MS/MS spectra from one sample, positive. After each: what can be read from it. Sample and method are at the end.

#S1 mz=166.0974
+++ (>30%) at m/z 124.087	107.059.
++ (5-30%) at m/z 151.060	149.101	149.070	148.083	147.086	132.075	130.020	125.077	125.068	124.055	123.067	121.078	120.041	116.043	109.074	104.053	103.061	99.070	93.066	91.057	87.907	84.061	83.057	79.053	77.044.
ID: Ion C8H12N3O+, likely [M+H]+ of C8H11N3O; structure open. RT 13.9 min.
Peaks:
- 79.053 = C6H7+ (loss of C2H5N3O)
- 107.059 = C6H7N2+ (loss of C2H5NO)
- 123.067 = C7H9NO+•
- 124.087 = C6H10N3+ (loss of C2H2O)
- 149.070 = C8H9N2O+ (loss of NH3)
Possible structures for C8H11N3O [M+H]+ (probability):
- CC(=O)Nc1ccc(C)c(N)n1 (in silico): 0.04
- CC(=O)Nc1nc(N)ccc1C (in silico): 0.04
- CC(=O)Nc1c(N)cccc1N (in silico): 0.03
- other: 0.89

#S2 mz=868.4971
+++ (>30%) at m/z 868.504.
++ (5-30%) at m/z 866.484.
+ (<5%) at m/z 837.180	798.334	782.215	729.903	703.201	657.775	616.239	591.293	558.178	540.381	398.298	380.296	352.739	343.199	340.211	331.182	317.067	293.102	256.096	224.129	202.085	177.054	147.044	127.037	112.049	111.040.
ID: No confident match or formula. RT 5.2 min.

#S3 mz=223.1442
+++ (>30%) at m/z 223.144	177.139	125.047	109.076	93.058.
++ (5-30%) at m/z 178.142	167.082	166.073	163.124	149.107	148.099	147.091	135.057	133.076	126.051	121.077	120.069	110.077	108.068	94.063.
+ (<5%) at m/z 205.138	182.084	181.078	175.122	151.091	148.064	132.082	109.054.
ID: Composition C12H19N2O2+; not identified further. RT 4.4 min.
Peaks:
- 93.058 = C6H7N+•
- 108.068 = C6H8N2+•
- 109.076 = C6H9N2+ (loss of C6H10O2)
- 120.069 = C7H8N2+•
- 121.077 = C7H9N2+ (loss of C5H10O2)
- 125.047 = C6H7NO2+•
- 132.082 = C9H10N+ (loss of C3H9NO2)
- 133.076 = C8H9N2+ (loss of C4H10O2)
- 147.091 = C9H11N2+ (loss of C3H8O2)
- 148.099 = C9H12N2+•
- 149.107 = C9H13N2+ (loss of C3H6O2)
- 163.124 = C10H15N2+ (loss of C2H4O2)
- 167.082 = C8H11N2O2+ (loss of C4H8)
- 177.139 = C11H17N2+ (loss of CH2O2)
- 223.144 = C12H19N2O2+ precursor

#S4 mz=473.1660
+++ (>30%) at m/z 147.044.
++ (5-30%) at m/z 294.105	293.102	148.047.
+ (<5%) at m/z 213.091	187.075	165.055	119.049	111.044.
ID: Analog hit: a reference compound | O=C(C=Cc1ccc(O)cc1)OCC1OC(O)C(OC2OC(CO)C(O)C(O)C2O)C(O)C1O | [M+H]+ | delta -15.9949 | -O. So [M+H]+ of C21H28O12. Most simply one oxygen fewer (a deoxy form), position undetermined. The link is tentative. RT 4.6 min.
Peaks:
- 119.049 = C8H7O+
- 147.044 = C9H7O2+
- 165.055 = C9H9O3+
- 293.102 = C15H17O6+ (loss of C6H12O6)

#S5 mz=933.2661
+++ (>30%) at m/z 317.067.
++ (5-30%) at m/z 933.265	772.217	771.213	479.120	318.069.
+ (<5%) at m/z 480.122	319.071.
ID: C43H49O23, seen as [M]+. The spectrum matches Petunidin-3-coumaroyl rutinoside-5-glucoside, COc1cc(-c2[o+]c3cc(O)cc(OC4OC(CO)C(O)C(O)C4O)c3cc2OC2OC(COC3OC(C)C(OC(=O)C=Cc4ccc(O)cc4)C(O)C3O)C(O)C(O)C2O)cc(O)c1O (MSI level 2). A positional isomer or stereoisomer could give the same spectrum. RT 4.8 min.
Peaks:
- 317.067 = C16H13O7+
- 479.120 = C22H23O12+
- 771.213 = C37H39O18+ (loss of C6H10O5)
- 933.265 = C43H49O23+ precursor

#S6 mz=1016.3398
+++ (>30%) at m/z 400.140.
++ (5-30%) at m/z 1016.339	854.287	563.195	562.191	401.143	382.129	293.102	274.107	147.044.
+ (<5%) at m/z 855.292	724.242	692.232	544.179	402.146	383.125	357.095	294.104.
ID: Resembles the [M]+ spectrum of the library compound (COc1cc(-c2[o+]c3cccc(OC4OC(CO)C(O)C(O)C4O)c3cc2OC2OC(COC3OC(C)C(OC(=O)C=Cc4ccc(O)cc4)C(O)C3O)C(O)C(O)C2O)cc(O)c1O, m/z 917.2710); the precursor differs by +C5H9NO. Ion formula C48H58NO23+. Treat the relationship as a lead only. RT 4.6 min.
Peaks:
- 147.044 = C9H7O2+
- 293.102 = C15H17O6+
- 400.140 = C21H22NO7+
- 562.191 = C27H32NO12+
- 854.287 = C42H48NO18+ (loss of C6H10O5)
- 1016.339 = C48H58NO23+ precursor

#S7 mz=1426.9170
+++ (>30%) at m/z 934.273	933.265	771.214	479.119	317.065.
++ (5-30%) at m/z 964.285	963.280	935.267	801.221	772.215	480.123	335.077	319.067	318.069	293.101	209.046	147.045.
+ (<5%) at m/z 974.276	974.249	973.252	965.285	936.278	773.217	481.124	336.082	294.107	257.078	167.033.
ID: Not annotated. RT 4.9 min.

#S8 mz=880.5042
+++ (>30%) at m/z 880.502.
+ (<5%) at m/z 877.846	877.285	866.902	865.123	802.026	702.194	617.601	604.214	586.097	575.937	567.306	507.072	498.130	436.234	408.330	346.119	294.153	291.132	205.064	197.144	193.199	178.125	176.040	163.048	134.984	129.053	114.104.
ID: No confident match or formula. RT 6.1 min.

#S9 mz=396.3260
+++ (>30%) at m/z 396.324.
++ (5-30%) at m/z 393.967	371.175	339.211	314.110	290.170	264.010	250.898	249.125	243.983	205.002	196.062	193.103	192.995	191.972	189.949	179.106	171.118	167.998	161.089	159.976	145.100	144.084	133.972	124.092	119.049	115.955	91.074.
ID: Unassigned. RT 6.5 min.

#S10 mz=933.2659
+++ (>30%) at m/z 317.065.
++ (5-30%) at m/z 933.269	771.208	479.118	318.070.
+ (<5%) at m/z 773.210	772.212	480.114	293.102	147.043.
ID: [M]+, C43H49O23, COc1cc(-c2[o+]c3cc(O)cc(OC4OC(CO)C(O)C(O)C4O)c3cc2OC2OC(COC3OC(C)C(OC(=O)C=Cc4ccc(O)cc4)C(O)C3O)C(O)C(O)C2O)cc(O)c1O, Petunidin-3-coumaroyl rutinoside-5-glucoside [level 2] No standard was run, so an isomer is possible. RT 5.3 min.
Peaks:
- 317.065 = C16H13O7+
- 479.118 = C22H23O12+
- 771.208 = C37H39O18+ (loss of C6H10O5)
- 933.269 = C43H49O23+ precursor

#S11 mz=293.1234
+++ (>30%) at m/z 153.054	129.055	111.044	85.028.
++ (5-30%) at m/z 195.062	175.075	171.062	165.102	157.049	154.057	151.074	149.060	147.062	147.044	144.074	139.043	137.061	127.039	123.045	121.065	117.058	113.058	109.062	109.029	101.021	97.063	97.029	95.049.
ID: Composition C12H21O8+; not identified further. RT 5.7 min.
Peaks:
- 85.028 = C4H5O2+
- 95.049 = C6H7O+ (loss of C6H14O7)
- 97.029 = C5H5O2+ (loss of C7H16O6)
- 109.029 = C6H5O2+ (loss of C6H16O6)
- 111.044 = C6H7O2+ (loss of C6H14O6)
- 121.065 = C8H9O+ (loss of C4H12O7)
- 123.045 = C7H7O2+ (loss of C5H14O6)
- 127.039 = C6H7O3+ (loss of C6H14O5)
- 129.055 = C6H9O3+ (loss of C6H12O5)
- 137.061 = C8H9O2+ (loss of C4H12O6)
- 147.044 = C9H7O2+ (loss of C3H14O6)
- 149.060 = C9H9O2+ (loss of C3H12O6)
- 151.074 = C9H11O2+ (loss of C3H10O6)
- 153.054 = C8H9O3+ (loss of C4H12O5)
- 157.049 = C7H9O4+ (loss of C5H12O4)
- 175.075 = C11H11O2+ (loss of CH10O6)

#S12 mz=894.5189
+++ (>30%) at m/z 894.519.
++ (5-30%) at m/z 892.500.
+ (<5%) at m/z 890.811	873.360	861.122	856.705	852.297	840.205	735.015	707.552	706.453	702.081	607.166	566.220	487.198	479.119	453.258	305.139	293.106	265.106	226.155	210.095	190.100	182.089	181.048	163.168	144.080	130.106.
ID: Not annotated. RT 5.9 min.

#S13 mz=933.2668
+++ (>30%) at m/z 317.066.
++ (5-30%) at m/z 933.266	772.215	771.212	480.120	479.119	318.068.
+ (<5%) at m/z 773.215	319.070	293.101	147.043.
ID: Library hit: Petunidin-3-coumaroyl rutinoside-5-glucoside; C43H49O23; [M]+; COc1cc(-c2[o+]c3cc(O)cc(OC4OC(CO)C(O)C(O)C4O)c3cc2OC2OC(COC3OC(C)C(OC(=O)C=Cc4ccc(O)cc4)C(O)C3O)C(O)C(O)C2O)cc(O)c1O. A positional isomer or stereoisomer could give the same spectrum. RT 4.6 min.
Peaks:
- 317.066 = C16H13O7+
- 479.119 = C22H23O12+
- 771.212 = C37H39O18+ (loss of C6H10O5)
- 933.266 = C43H49O23+ precursor

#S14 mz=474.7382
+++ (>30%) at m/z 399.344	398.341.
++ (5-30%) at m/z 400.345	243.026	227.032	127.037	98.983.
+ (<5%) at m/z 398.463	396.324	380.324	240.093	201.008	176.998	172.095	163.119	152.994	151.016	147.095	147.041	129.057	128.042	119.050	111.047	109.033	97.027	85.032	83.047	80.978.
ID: Unknown. RT 5.8 min.

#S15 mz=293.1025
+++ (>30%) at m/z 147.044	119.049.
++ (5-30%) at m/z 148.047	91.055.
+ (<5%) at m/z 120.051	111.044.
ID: Composition C15H17O6+; not identified further. Class: Cinnamic acids and derivatives. May be an in-source fragment. RT 4.6 min.
Peaks:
- 91.055 = C7H7+
- 119.049 = C8H7O+ (loss of C7H10O5)
- 147.044 = C9H7O2+ (loss of C6H10O4)

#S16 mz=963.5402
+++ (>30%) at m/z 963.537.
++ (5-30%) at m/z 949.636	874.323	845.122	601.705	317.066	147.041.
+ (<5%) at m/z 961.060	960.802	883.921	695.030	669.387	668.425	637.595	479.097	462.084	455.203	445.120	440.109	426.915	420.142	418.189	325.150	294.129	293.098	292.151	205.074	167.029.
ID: Not annotated. RT 5.9 min.

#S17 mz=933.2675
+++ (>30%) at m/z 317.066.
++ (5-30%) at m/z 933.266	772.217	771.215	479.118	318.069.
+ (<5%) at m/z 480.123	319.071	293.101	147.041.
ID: [M]+, C43H49O23, COc1cc(-c2[o+]c3cc(O)cc(OC4OC(CO)C(O)C(O)C4O)c3cc2OC2OC(COC3OC(C)C(OC(=O)C=Cc4ccc(O)cc4)C(O)C3O)C(O)C(O)C2O)cc(O)c1O, Petunidin-3-coumaroyl rutinoside-5-glucoside [level 2] No standard was run, so an isomer is possible. RT 4.6 min.
Peaks:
- 317.066 = C16H13O7+
- 479.118 = C22H23O12+
- 771.215 = C37H39O18+ (loss of C6H10O5)
- 933.266 = C43H49O23+ precursor

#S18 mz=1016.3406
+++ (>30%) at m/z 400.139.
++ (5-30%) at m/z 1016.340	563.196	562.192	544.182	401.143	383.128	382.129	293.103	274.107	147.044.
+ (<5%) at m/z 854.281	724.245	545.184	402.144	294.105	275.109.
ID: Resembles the [M]+ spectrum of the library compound (COc1cc(-c2[o+]c3cccc(OC4OC(CO)C(O)C(O)C4O)c3cc2OC2OC(COC3OC(C)C(OC(=O)C=Cc4ccc(O)cc4)C(O)C3O)C(O)C(O)C2O)cc(O)c1O, m/z 917.2710); the precursor differs by +C5H9NO. Ion formula C48H58NO23+. The formula is firmer than the structure. RT 4.7 min.
Peaks:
- 147.044 = C9H7O2+
- 293.103 = C15H17O6+
- 400.139 = C21H22NO7+
- 562.192 = C27H32NO12+
- 854.281 = C42H48NO18+ (loss of C6H10O5)
- 1016.340 = C48H58NO23+ precursor

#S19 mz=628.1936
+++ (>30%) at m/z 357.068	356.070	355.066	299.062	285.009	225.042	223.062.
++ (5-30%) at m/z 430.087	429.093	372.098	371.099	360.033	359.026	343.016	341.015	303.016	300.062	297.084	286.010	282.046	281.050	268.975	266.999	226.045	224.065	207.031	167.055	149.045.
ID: Not annotated. RT 11.9 min.

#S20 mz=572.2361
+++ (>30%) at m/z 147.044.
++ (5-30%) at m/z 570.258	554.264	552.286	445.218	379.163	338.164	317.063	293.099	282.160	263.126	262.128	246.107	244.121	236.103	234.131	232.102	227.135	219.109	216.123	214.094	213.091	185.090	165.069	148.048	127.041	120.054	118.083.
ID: Unknown. RT 4.7 min.

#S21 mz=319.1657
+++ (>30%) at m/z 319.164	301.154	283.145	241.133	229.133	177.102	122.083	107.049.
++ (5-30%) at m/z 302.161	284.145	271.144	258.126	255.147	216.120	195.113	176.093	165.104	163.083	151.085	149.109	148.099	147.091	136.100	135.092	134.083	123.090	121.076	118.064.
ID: Ion C17H23N2O4+, likely [M+H]+ of C17H22N2O4; structure open. RT 4.7 min.
Peaks:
- 107.049 = C7H7O+
- 121.076 = C7H9N2+ (loss of C10H14O4)
- 122.083 = C7H10N2+•
- 135.092 = C8H11N2+ (loss of C9H12O4)
- 147.091 = C9H11N2+ (loss of C8H12O4)
- 151.085 = C8H11N2O+ (loss of C9H12O3)
- 176.093 = C10H12N2O+•
- 177.102 = C10H13N2O+ (loss of C7H10O3)
- 195.113 = C10H15N2O2+ (loss of C7H8O2)
- 229.133 = C14H17N2O+ (loss of C3H6O3)
- 241.133 = C15H17N2O+ (loss of C2H6O3)
- 255.147 = C16H19N2O+ (loss of CH2O2 + H2O)
- 271.144 = C16H19N2O2+ (loss of CH4O2)
- 283.145 = C17H19N2O2+ (loss of 2 H2O)
- 301.154 = C17H21N2O3+ (loss of H2O)
- 302.161 = C17H22N2O3+•
- 319.164 = C17H23N2O4+ precursor

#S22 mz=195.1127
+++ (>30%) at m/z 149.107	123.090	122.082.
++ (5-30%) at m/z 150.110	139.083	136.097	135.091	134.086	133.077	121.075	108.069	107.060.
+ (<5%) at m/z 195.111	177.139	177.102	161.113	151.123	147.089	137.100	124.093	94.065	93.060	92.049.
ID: Ion C10H15N2O2+, likely [M+H]+ of C10H14N2O2; structure open. RT 4.4 min.
Peaks:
- 107.060 = C6H7N2+ (loss of C4H8O2)
- 121.075 = C7H9N2+ (loss of C3H6O2)
- 123.090 = C7H11N2+ (loss of C3H4O2)
- 133.077 = C8H9N2+ (loss of C2H6O2)
- 135.091 = C8H11N2+ (loss of C2H4O2)
- 149.107 = C9H13N2+ (loss of CH2O2)
- 151.123 = C9H15N2+ (loss of CO2)
- 195.111 = C10H15N2O2+ precursor
Possible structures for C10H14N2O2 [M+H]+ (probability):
- 4-(5,6-dimethylpyrazin-2-yl)butanoic acid, Cc1ncc(CCCC(=O)O)nc1C: 0.10
- Cc1cnc(C)c(CCCC(=O)O)n1 (in silico): 0.07
- Cc1cnc(CCCC(=O)O)c(C)n1 (in silico): 0.04
- other: 0.79

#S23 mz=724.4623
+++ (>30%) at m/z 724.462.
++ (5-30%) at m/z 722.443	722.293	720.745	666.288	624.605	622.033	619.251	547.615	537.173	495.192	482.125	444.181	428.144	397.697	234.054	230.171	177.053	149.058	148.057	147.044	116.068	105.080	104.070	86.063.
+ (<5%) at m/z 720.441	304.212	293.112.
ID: No annotation. RT 5.5 min.

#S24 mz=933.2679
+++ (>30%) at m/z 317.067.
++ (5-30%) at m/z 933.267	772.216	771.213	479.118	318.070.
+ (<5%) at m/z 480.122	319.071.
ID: [M]+ of Petunidin-3-coumaroyl rutinoside-5-glucoside (C43H49O23); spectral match. COc1cc(-c2[o+]c3cc(O)cc(OC4OC(CO)C(O)C(O)C4O)c3cc2OC2OC(COC3OC(C)C(OC(=O)C=Cc4ccc(O)cc4)C(O)C3O)C(O)C(O)C2O)cc(O)c1O No standard was run, so an isomer is possible. RT 4.8 min.
Peaks:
- 317.067 = C16H13O7+
- 479.118 = C22H23O12+
- 771.213 = C37H39O18+ (loss of C6H10O5)
- 933.267 = C43H49O23+ precursor

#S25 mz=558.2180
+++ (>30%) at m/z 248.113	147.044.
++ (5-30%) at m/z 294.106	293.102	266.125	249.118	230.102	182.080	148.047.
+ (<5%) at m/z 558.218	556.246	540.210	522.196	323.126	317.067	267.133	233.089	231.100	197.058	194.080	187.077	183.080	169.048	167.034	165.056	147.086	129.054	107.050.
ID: Ion C25H36NO13+, likely [M+H]+ of C25H35NO13; structure open. RT 4.5 min.
Peaks:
- 147.044 = C9H7O2+
- 182.080 = C9H12NO3+
- 194.080 = C10H12NO3+
- 230.102 = C10H16NO5+
- 231.100 = C14H15O3+
- 248.113 = C10H18NO6+
- 266.125 = C10H20NO7+
- 293.102 = C15H17O6+
- 540.210 = C25H34NO12+ (loss of H2O)
- 558.218 = C25H36NO13+ precursor

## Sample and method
Species: Solanum tuberosum
MS platform: maXis Impact
Flesh color: Purple
Method: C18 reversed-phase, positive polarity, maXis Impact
Material: potato tuber
Strain: Purple Majesty
Treatment: Chips
Project: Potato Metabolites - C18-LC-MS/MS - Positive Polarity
